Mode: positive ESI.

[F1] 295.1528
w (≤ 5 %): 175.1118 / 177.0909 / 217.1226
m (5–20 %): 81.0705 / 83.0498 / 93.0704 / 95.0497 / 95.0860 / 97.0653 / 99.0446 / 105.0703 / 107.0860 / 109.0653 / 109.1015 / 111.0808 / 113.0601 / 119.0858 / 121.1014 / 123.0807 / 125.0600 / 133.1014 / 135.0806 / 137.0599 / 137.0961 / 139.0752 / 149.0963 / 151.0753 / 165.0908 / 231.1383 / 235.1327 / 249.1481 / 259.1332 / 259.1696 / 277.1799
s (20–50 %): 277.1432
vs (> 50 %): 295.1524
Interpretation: Not annotated. Elutes at 390 s.

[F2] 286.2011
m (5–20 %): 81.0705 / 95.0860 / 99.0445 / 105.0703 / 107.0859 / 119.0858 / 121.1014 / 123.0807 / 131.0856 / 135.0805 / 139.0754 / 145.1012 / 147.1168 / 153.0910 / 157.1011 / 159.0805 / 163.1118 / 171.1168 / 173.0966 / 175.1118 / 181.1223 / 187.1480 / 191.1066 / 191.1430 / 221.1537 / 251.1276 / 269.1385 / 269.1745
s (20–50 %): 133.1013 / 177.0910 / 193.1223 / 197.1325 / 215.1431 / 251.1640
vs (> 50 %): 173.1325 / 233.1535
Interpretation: Composition C15H28NO4+; not identified further. Confidence 1.00. Elutes at 395 s.

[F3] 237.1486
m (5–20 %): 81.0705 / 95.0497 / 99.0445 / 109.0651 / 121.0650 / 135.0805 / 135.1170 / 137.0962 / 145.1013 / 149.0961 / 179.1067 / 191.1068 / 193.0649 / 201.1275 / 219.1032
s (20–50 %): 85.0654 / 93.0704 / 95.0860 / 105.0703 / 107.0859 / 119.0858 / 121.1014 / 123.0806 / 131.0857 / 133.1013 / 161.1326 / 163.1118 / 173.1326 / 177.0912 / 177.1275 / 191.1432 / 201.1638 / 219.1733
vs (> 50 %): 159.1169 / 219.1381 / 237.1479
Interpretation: Peaks explained: 219.1381 C14H19O2+, 159.1169 C12H15+. Composition C14H21O3+; not identified further. Confidence 0.99. Elutes at 392 s.

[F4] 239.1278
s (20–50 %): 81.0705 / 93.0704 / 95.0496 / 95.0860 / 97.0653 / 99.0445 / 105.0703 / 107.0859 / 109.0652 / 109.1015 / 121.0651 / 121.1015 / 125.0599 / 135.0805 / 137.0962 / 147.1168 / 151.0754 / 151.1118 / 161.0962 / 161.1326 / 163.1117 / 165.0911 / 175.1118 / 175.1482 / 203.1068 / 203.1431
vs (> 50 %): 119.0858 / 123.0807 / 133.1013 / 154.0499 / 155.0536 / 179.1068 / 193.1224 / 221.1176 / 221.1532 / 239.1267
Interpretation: Composition C13H19O4+; not identified further. Confidence 0.99. Elutes at 387 s.

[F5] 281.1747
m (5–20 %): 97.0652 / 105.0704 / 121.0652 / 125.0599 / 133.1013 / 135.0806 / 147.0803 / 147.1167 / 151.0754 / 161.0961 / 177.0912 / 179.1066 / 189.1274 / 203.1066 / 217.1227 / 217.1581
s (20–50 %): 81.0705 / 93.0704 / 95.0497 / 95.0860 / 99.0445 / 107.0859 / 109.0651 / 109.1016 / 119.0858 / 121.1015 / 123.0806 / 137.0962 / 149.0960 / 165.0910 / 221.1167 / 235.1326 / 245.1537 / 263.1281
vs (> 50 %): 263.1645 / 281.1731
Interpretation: No annotation. Elutes at 400 s.

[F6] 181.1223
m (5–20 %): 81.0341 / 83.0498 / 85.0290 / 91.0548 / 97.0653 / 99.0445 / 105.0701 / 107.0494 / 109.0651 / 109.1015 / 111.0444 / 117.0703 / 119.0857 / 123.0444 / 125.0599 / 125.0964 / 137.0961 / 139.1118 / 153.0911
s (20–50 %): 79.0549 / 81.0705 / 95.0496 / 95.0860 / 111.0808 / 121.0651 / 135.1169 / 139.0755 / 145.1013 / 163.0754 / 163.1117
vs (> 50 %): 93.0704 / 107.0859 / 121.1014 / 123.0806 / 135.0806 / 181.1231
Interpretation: Fragments: 163.1117 C11H15O+, 107.0859 C8H11+, 93.0704 C7H9+. Composition C11H17O2+; not identified further. Confidence 1.00. Elutes at 392 s.

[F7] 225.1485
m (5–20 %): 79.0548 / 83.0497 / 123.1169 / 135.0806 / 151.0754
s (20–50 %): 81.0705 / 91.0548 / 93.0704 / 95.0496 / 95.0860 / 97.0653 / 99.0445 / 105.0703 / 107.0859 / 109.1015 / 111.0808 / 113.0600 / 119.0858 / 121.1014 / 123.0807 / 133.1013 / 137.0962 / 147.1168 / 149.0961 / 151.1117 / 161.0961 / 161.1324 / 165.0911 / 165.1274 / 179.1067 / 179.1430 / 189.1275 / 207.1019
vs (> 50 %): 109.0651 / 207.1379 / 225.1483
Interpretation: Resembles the [M+H]+ spectrum of Walleminone (C=C1CC(O)C(O)C(C)C(=O)CC2C1CC2(C)C, m/z 253.1798); the precursor differs by -C2H4. Ion C13H21O3+, neutral C13H20O3. The link is tentative. Elutes at 397 s.

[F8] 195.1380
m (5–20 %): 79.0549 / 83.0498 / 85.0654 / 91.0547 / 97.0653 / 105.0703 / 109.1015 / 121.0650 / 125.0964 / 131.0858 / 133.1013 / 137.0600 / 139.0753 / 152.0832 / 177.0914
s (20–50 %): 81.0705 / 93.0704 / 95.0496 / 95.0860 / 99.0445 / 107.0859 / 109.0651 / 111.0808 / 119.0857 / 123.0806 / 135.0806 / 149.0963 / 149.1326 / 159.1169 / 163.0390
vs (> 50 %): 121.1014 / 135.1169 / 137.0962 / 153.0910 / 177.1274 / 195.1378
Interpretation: Fragment formulas: 177.1274 C12H17O+, 153.0910 C9H13O2+, 135.1169 C10H15+. Composition C12H19O2+; not identified further. Confidence 1.00. Elutes at 398 s.

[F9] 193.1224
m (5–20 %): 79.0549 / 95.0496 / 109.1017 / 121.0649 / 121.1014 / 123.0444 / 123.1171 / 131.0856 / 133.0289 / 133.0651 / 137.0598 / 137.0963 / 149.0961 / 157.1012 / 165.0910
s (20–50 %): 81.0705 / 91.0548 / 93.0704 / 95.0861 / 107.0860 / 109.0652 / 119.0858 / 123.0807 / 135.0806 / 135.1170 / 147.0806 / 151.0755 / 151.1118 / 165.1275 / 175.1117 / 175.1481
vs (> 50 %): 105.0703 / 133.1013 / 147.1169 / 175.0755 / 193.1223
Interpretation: Peaks explained: 175.1117 C12H15O+, 147.1169 C11H15+, 119.0858 C9H11+, 105.0703 C8H9+. Composition C12H17O2+; not identified further. Confidence 1.00. Elutes at 399 s.
Chance of each structure for C12H18O3 [M+H-H2O]+: Jasmonic acid, CCC=CCC1C(=O)CCC1CC(=O)O: 0.14 | something else: 0.86

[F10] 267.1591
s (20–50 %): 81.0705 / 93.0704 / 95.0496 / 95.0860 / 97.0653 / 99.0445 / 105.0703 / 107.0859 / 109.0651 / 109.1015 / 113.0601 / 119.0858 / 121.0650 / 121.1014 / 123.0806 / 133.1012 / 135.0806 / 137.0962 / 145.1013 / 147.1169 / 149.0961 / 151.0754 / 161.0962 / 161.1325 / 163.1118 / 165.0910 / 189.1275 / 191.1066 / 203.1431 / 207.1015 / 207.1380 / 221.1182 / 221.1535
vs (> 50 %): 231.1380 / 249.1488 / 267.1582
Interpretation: Fragments: 249.1488 C15H21O3+, 231.1380 C15H19O2+, 203.1431 C14H19O+, 99.0445 C5H7O2+. Composition C15H23O4+; not identified further. Confidence 1.00. Elutes at 399 s.

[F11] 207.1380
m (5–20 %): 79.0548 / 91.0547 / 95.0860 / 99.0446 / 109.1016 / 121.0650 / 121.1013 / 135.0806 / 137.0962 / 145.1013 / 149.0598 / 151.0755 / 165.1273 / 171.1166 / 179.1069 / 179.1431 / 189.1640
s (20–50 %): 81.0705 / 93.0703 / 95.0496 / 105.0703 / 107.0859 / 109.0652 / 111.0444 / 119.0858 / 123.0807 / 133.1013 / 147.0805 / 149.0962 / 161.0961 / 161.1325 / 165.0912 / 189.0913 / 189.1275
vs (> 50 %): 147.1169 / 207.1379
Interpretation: Composition C13H19O2+; not identified further. Confidence 1.00. Elutes at 395 s.

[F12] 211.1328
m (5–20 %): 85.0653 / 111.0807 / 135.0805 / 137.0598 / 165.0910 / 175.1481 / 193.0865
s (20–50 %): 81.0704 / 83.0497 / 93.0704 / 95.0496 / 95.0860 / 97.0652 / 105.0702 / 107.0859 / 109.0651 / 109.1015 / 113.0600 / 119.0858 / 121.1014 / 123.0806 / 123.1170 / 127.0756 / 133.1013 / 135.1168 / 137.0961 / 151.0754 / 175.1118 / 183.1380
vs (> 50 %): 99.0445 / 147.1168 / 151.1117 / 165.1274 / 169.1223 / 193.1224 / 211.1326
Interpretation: Likely formula C12H18O3 ([M+H]+, ion C12H19O3+). Confidence 0.77. Elutes at 389 s.

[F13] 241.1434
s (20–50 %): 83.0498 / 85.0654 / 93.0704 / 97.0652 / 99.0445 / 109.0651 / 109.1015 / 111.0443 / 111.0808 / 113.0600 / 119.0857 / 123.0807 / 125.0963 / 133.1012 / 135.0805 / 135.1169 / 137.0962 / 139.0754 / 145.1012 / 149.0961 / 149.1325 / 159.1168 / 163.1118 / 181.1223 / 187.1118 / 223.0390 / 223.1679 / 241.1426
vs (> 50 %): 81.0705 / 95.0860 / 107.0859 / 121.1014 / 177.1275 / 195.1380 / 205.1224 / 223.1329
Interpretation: Fragment formulas: 223.1329 C13H19O3+, 205.1224 C13H17O2+, 195.1380 C12H19O2+, 177.1275 C12H17O+, 107.0859 C8H11+, 95.0860 C7H11+. Likely formula C13H20O4 ([M+H]+, ion C13H21O4+). Confidence 0.92. Elutes at 396 s.

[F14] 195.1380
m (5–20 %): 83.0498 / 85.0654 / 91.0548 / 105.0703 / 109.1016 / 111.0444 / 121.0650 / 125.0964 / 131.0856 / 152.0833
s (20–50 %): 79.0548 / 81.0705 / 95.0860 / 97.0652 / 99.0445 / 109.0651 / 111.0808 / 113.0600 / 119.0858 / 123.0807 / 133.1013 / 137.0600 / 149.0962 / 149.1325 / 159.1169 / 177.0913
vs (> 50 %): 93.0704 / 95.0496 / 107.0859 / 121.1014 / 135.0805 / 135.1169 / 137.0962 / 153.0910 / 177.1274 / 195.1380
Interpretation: Composition C12H19O2+; not identified further. Confidence 1.00. Elutes at 392 s.

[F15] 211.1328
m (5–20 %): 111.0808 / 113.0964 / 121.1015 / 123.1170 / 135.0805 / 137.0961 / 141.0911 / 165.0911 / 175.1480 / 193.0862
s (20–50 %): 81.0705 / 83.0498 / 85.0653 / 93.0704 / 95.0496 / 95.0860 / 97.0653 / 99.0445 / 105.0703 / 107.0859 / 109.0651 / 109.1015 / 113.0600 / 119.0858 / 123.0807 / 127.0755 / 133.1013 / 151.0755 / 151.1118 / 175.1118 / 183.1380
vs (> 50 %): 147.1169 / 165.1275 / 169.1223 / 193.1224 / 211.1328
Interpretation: Likely formula C12H18O3 ([M+H]+, ion C12H19O3+). Confidence 0.77. Elutes at 395 s.

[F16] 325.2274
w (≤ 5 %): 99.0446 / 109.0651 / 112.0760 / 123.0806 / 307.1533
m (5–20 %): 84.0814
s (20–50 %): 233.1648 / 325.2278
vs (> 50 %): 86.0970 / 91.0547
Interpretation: Denatonium, C21H29N2O, [M]+, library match (level 2). SMILES CC[N+](CC)(CC(=O)Nc1c(C)cccc1C)Cc1ccccc1. Elutes at 390 s.

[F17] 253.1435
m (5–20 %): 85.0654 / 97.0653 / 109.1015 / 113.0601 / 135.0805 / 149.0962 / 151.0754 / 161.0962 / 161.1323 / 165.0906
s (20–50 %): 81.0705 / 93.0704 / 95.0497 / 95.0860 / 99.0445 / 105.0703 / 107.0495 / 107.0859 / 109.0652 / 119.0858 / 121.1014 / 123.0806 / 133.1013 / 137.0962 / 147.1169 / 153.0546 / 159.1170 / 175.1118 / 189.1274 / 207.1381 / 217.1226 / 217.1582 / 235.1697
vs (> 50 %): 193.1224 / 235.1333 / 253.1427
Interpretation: Likely formula C14H20O4 ([M+H]+, ion C14H21O4+). Confidence 0.77. Elutes at 393 s.
Chance of each structure for C14H20O4 [M+H]+: CC1CCC2CC(=O)OC3OC4(C)CCC1C23O4: 0.18 | something else: 0.82

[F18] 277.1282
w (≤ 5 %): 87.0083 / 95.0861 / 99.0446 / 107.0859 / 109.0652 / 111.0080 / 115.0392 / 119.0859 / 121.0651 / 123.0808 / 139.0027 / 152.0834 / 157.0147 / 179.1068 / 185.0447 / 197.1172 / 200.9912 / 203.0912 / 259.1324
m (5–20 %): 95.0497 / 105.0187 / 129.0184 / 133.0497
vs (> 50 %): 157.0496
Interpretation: Triethyl citrate, C12H20O7, [M+H]+, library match (level 2). SMILES CCOC(=O)CC(O)(CC(=O)OCC)C(=O)OCC. Elutes at 400 s.

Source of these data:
Organism listed for the study: Lingulodinium
MS platform: Q Exactive
Method: positive mode
Setting: coastal pier, red tide bloom
Material: sea spray aerosol (PPL extracted)
Data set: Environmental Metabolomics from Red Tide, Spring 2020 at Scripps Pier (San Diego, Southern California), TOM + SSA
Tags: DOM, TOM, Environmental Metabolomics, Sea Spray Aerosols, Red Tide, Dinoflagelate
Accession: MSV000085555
